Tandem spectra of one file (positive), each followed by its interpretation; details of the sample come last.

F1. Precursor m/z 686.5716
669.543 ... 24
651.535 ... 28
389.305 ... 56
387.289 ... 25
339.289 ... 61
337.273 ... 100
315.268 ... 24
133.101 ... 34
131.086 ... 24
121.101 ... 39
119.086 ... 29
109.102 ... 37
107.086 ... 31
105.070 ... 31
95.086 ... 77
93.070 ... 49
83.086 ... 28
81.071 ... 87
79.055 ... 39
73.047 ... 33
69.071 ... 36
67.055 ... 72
diacylglycerol; DG 40:6; C43H72O5; [M+NH4]+. It comes off at 15.3 min.
Peaks: 67.055 C5H7+; 69.071 C5H9+; 79.055 C6H7+; 81.071 C6H9+; 83.086 C6H11+; 93.070 C7H9+; 95.086 C7H11+; 105.070 C8H9+; 107.086 C8H11+; 109.102 C8H13+; 119.086 C9H11+; 121.101 C9H13+; 131.086 C10H11+; 133.101 C10H13+; 315.268 C22H35O+; 339.289 C21H39O3+; 651.535 C43H71O4+ (loss of H2O + NH3)

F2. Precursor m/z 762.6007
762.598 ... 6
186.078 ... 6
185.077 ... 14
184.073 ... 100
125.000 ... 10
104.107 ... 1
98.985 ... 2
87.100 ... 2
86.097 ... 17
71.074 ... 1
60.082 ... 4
Level 3: PC 34:0 | C42H84NO8P | [M+H]+. It comes off at 15.3 min.
Peaks: 86.097 C5H12N+; 125.000 C2H6O4P+; 184.073 C5H15NO4P+; 762.598 C42H85NO8P+ (precursor)

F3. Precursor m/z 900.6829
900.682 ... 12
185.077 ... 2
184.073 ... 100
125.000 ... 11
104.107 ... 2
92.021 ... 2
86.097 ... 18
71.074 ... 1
Ion formula C54H95NO7P+; adduct and structure open. (p = 0.93). It comes off at 15.4 min.
Peaks: 86.097 C5H12N+; 125.000 C2H6O4P+; 184.073 C5H15NO4P+; 900.682 C54H95NO7P+ (precursor)

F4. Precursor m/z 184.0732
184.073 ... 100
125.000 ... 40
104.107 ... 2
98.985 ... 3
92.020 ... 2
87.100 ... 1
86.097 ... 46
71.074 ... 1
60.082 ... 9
Ion formula C5H15NO4P+; adduct and structure open. (p = 1.00). It comes off at 15.4 min.
Peaks: 60.082 C3H10N+ (loss of C2H5O4P); 86.097 C5H12N+ (loss of H3PO4); 98.985 H4O4P+ (loss of C5H11N); 125.000 C2H6O4P+ (loss of C3H9N); 184.073 C5H15NO4P+ (precursor)

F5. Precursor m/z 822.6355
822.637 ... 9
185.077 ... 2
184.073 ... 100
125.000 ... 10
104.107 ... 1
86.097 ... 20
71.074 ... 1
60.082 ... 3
Lipid: PC O-40:5 (C48H88NO7P, [M+H]+). Only the total of carbons and double bonds is known. It comes off at 15.4 min.
Peaks: 86.097 C5H12N+; 125.000 C2H6O4P+; 184.073 C5H15NO4P+; 822.637 C48H89NO7P+ (precursor)

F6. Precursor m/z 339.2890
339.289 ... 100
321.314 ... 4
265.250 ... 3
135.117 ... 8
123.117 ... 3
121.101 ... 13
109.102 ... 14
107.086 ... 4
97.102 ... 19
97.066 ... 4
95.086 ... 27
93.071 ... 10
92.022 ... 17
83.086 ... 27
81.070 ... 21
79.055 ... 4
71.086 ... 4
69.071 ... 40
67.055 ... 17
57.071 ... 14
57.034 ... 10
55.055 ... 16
Ion formula C21H39O3+; adduct and structure open. (p = 1.00). It comes off at 15.4 min.
Peaks: 55.055 C4H7+; 57.034 C3H5O+; 57.071 C4H9+; 67.055 C5H7+; 69.071 C5H9+; 71.086 C5H11+; 79.055 C6H7+; 81.070 C6H9+; 83.086 C6H11+; 93.071 C7H9+; 95.086 C7H11+; 97.066 C6H9O+; 97.102 C7H13+; 107.086 C8H11+; 109.102 C8H13+; 121.101 C9H13+; 123.117 C9H15+; 135.117 C10H15+; 339.289 C21H39O3+ (precursor)

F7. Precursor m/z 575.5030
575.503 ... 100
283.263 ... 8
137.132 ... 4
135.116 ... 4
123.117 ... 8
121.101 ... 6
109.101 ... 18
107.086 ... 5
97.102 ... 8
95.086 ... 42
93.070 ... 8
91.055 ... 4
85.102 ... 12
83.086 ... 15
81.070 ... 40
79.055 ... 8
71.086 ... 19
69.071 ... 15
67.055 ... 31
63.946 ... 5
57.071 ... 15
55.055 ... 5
Ion formula C37H67O4+; adduct and structure open. (p = 1.00). It comes off at 15.4 min.
Peaks: 55.055 C4H7+; 57.071 C4H9+; 67.055 C5H7+; 69.071 C5H9+; 71.086 C5H11+; 79.055 C6H7+; 81.070 C6H9+; 83.086 C6H11+; 85.102 C6H13+; 91.055 C7H7+; 93.070 C7H9+; 95.086 C7H11+; 97.102 C7H13+; 107.086 C8H11+; 109.101 C8H13+; 121.101 C9H13+; 123.117 C9H15+; 135.116 C10H15+; 137.132 C10H17+; 283.263 C18H35O2+; 575.503 C37H67O4+ (precursor)

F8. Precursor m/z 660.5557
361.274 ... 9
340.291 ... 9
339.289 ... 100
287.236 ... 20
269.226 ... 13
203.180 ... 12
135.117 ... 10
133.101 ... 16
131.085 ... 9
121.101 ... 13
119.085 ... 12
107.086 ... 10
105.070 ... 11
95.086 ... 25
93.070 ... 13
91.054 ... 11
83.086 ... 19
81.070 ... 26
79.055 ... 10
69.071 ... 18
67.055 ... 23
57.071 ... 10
Level 3: DG 18:1_20:4 | C41H70O5 | [M+NH4]+. Chain lengths come from the fragments; sn-positions and double-bond positions are open. It comes off at 15.5 min.
Peaks: 57.071 C4H9+; 67.055 C5H7+; 69.071 C5H9+; 79.055 C6H7+; 81.070 C6H9+; 83.086 C6H11+; 91.054 C7H7+; 93.070 C7H9+; 95.086 C7H11+; 105.070 C8H9+; 107.086 C8H11+; 119.085 C9H11+; 121.101 C9H13+; 131.085 C10H11+; 133.101 C10H13+; 135.117 C10H15+; 203.180 C15H23+; 269.226 C20H29+

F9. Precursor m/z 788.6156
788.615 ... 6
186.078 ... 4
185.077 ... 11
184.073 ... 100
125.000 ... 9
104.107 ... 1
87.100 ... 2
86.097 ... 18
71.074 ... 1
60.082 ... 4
[M+H]+ of PC 36:1, C44H86NO8P (rule-based lipid annotation). Sum composition; the individual chains are not resolved. It comes off at 15.5 min.
Peaks: 86.097 C5H12N+; 125.000 C2H6O4P+; 184.073 C5H15NO4P+; 788.615 C44H87NO8P+ (precursor)

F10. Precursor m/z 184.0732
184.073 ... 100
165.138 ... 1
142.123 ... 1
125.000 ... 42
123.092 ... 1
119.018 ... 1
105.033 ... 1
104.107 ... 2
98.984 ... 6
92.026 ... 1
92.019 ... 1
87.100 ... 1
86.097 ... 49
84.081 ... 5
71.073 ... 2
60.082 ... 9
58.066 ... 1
Ion formula C5H15NO4P+; adduct and structure open. (p = 1.00). It comes off at 15.6 min.
Peaks: 60.082 C3H10N+ (loss of C2H5O4P); 84.081 C5H10N+ (loss of H5O4P); 86.097 C5H12N+ (loss of H3PO4); 98.984 H4O4P+ (loss of C5H11N); 125.000 C2H6O4P+ (loss of C3H9N); 184.073 C5H15NO4P+ (precursor)

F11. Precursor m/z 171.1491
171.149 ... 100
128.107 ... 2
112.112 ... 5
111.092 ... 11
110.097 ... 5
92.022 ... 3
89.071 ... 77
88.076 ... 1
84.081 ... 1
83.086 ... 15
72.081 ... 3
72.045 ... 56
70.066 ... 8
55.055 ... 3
C9H19N2O+; most likely C9H18N2O as [M+H]+. No structure assigned. (p = 0.92). It comes off at 15.6 min.
Ranked candidates for C9H18N2O [M+H]+: 0.28 3-Cyclohexyl-1,1-dimethylurea, CN(C)C(=O)NC1CCCCC1; 0.72 something else
Peaks: 55.055 C4H7+ (loss of C5H12N2O); 70.066 C4H8N+ (loss of C5H11NO); 72.045 C3H6NO+ (loss of C6H13N); 72.081 C4H10N+ (loss of C5H9NO); 83.086 C6H11+ (loss of C3H8N2O); 89.071 C3H9N2O+ (loss of C6H10); 110.097 C7H12N+ (loss of C2H7NO); 111.092 C6H11N2+ (loss of C3H8O); 112.112 C7H14N+ (loss of C2H5NO); 171.149 C9H19N2O+ (precursor)

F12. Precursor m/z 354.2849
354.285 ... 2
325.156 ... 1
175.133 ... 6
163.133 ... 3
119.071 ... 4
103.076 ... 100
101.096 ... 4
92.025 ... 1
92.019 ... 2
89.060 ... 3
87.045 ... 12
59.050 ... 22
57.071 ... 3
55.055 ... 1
C17H40NO6+; most likely C17H36O6 as [M+NH4]+. No structure assigned. (p = 0.95). It comes off at 15.6 min.
Ranked candidates for C17H36O6 [M+NH4]+: 0.42 CCCCOCCOCCOCOCCOCCOCCCC; 0.58 something else
Peaks: 59.050 C3H7O+; 87.045 C4H7O2+; 103.076 C5H11O2+; 119.071 C5H11O3+; 175.133 C9H19O3+ (loss of C8H21NO3); 354.285 C17H40NO6+ (precursor)

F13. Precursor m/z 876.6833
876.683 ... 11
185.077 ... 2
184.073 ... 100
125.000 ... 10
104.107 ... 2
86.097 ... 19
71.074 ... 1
Lipid: PC O-44:6 (C52H94NO7P, [M+H]+). It comes off at 15.7 min.
Peaks: 86.097 C5H12N+; 125.000 C2H6O4P+; 184.073 C5H15NO4P+; 876.683 C52H95NO7P+ (precursor)

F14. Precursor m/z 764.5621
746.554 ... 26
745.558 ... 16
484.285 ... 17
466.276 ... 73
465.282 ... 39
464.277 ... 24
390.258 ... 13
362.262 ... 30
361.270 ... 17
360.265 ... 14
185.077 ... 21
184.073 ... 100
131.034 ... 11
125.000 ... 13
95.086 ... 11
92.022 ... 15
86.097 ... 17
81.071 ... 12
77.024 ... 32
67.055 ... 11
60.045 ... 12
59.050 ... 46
Lipid: PC O-36:6 (C44H78NO7P, [M+H]+). Only the total of carbons and double bonds is known. It comes off at 15.7 min.
Peaks: 59.050 C3H7O+; 60.045 C2H6NO+; 67.055 C5H7+; 77.024 C2H5O3+; 81.071 C6H9+; 86.097 C5H12N+; 95.086 C7H11+; 125.000 C2H6O4P+; 131.034 C5H7O4+; 184.073 C5H15NO4P+; 464.277 C22H43NO7P+; 484.285 C25H43NO6P+

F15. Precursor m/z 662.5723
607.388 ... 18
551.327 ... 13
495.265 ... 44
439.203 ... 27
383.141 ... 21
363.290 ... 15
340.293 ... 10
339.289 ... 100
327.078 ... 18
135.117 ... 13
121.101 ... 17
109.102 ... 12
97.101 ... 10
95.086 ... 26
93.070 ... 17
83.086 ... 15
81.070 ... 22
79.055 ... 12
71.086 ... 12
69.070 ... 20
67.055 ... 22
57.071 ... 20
[M+NH4]+ of DG 18:1_20:3, C41H72O5 (rule-based lipid annotation). It comes off at 15.8 min.
Peaks: 57.071 C4H9+; 67.055 C5H7+; 69.070 C5H9+; 71.086 C5H11+; 79.055 C6H7+; 81.070 C6H9+; 83.086 C6H11+; 93.070 C7H9+; 95.086 C7H11+; 97.101 C7H13+; 109.102 C8H13+; 121.101 C9H13+; 135.117 C10H15+; 363.290 C23H39O3+

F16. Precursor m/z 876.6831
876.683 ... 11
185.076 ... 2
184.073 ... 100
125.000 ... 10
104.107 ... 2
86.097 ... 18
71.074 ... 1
[M+H]+ of PC O-44:6, C52H94NO7P (rule-based lipid annotation). Only the total of carbons and double bonds is known. It comes off at 15.9 min.
Peaks: 86.097 C5H12N+; 125.000 C2H6O4P+; 184.073 C5H15NO4P+; 876.683 C52H95NO7P+ (precursor)

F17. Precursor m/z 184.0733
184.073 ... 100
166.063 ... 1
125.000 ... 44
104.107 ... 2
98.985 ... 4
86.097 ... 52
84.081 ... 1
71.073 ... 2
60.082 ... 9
Ion formula C5H15NO4P+; adduct and structure open. (p = 1.00). It comes off at 15.9 min.
Peaks: 60.082 C3H10N+ (loss of C2H5O4P); 86.097 C5H12N+ (loss of H3PO4); 98.985 H4O4P+ (loss of C5H11N); 104.107 C5H14NO+ (loss of HPO3); 125.000 C2H6O4P+ (loss of C3H9N); 184.073 C5H15NO4P+ (precursor)

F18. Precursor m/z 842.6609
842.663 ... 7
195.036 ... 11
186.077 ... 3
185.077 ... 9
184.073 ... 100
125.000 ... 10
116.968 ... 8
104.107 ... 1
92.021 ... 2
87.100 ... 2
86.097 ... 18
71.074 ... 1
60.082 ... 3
Fragments are those of a phosphatidylcholine. Mass fits PC 40:2, C48H92NO8P, as [M+H]+. It comes off at 15.9 min.
Peaks: 86.097 C5H12N+; 125.000 C2H6O4P+; 184.073 C5H15NO4P+; 842.663 C48H93NO8P+ (precursor)

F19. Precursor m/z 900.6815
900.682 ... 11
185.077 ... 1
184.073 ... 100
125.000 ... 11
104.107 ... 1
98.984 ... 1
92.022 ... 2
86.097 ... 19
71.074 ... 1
Ion formula C54H95NO7P+; adduct and structure open. (p = 0.93). It comes off at 15.9 min.
Peaks: 86.097 C5H12N+; 125.000 C2H6O4P+; 184.073 C5H15NO4P+; 900.682 C54H95NO7P+ (precursor)

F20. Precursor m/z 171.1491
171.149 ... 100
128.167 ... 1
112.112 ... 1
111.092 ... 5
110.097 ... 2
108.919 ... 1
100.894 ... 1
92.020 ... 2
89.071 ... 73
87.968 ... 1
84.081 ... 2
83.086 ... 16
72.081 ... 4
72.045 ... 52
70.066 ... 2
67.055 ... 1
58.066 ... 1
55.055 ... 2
C9H19N2O+; most likely C9H18N2O as [M+H]+. No structure assigned. (p = 0.92). It comes off at 16.0 min.
Ranked candidates for C9H18N2O [M+H]+: 0.28 3-Cyclohexyl-1,1-dimethylurea, CN(C)C(=O)NC1CCCCC1; 0.72 something else
Peaks: 72.045 C3H6NO+ (loss of C6H13N); 72.081 C4H10N+ (loss of C5H9NO); 83.086 C6H11+ (loss of C3H8N2O); 89.071 C3H9N2O+ (loss of C6H10); 111.092 C6H11N2+ (loss of C3H8O); 171.149 C9H19N2O+ (precursor)

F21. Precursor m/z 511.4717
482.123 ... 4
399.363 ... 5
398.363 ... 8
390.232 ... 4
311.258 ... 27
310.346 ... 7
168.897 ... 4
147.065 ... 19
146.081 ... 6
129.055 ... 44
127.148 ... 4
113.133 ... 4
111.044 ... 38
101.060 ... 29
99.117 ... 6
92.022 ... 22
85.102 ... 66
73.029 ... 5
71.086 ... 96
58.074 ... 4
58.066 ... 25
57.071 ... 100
Ion formula C32H63O4+; adduct and structure open. (p = 0.99). It comes off at 16.0 min.
Peaks: 57.071 C4H9+; 71.086 C5H11+; 73.029 C3H5O2+; 85.102 C6H13+; 99.117 C7H15+; 101.060 C5H9O2+; 111.044 C6H7O2+; 113.133 C8H17+; 127.148 C9H19+; 129.055 C6H9O3+; 147.065 C6H11O4+

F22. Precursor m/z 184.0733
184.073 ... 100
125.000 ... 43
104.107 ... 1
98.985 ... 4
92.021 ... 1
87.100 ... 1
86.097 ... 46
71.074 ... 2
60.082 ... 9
Ion formula C5H15NO4P+; adduct and structure open. (p = 1.00). It comes off at 16.0 min.
Peaks: 60.082 C3H10N+ (loss of C2H5O4P); 86.097 C5H12N+ (loss of H3PO4); 98.985 H4O4P+ (loss of C5H11N); 125.000 C2H6O4P+ (loss of C3H9N); 184.073 C5H15NO4P+ (precursor)

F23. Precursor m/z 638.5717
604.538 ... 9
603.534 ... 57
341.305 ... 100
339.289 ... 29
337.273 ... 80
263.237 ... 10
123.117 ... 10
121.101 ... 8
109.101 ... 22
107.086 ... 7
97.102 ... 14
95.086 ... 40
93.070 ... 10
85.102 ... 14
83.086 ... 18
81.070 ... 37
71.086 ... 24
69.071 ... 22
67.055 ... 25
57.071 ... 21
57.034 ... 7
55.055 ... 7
Level 3: DG 36:2 | C39H72O5 | [M+NH4]+. It comes off at 16.1 min.
Peaks: 55.055 C4H7+; 57.034 C3H5O+; 57.071 C4H9+; 67.055 C5H7+; 69.071 C5H9+; 71.086 C5H11+; 81.070 C6H9+; 83.086 C6H11+; 85.102 C6H13+; 93.070 C7H9+; 95.086 C7H11+; 97.102 C7H13+; 107.086 C8H11+; 109.101 C8H13+; 121.101 C9H13+; 123.117 C9H15+; 263.237 C18H31O+

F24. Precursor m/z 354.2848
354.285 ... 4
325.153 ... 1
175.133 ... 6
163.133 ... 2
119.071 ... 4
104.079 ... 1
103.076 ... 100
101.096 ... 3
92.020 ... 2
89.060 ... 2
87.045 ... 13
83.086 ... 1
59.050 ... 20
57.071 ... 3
C17H40NO6+; most likely C17H36O6 as [M+NH4]+. No structure assigned. (p = 0.95). It comes off at 16.1 min.
Ranked candidates for C17H36O6 [M+NH4]+: 0.42 CCCCOCCOCCOCOCCOCCOCCCC; 0.58 something else
Peaks: 59.050 C3H7O+; 87.045 C4H7O2+; 103.076 C5H11O2+; 119.071 C5H11O3+; 175.133 C9H19O3+ (loss of C8H21NO3); 354.285 C17H40NO6+ (precursor)

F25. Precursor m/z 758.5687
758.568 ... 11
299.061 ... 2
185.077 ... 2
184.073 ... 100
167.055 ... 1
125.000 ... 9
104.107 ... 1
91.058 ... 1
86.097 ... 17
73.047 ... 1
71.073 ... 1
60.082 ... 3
PC 34:2, C42H80NO8P, [M+H]+; phosphatidylcholine by its class-specific fragments. It comes off at 16.1 min.
Peaks: 86.097 C5H12N+; 125.000 C2H6O4P+; 184.073 C5H15NO4P+; 758.568 C42H81NO8P+ (precursor)

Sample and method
Source: Homo sapiens
Instrument: Q-Exactive MS
Study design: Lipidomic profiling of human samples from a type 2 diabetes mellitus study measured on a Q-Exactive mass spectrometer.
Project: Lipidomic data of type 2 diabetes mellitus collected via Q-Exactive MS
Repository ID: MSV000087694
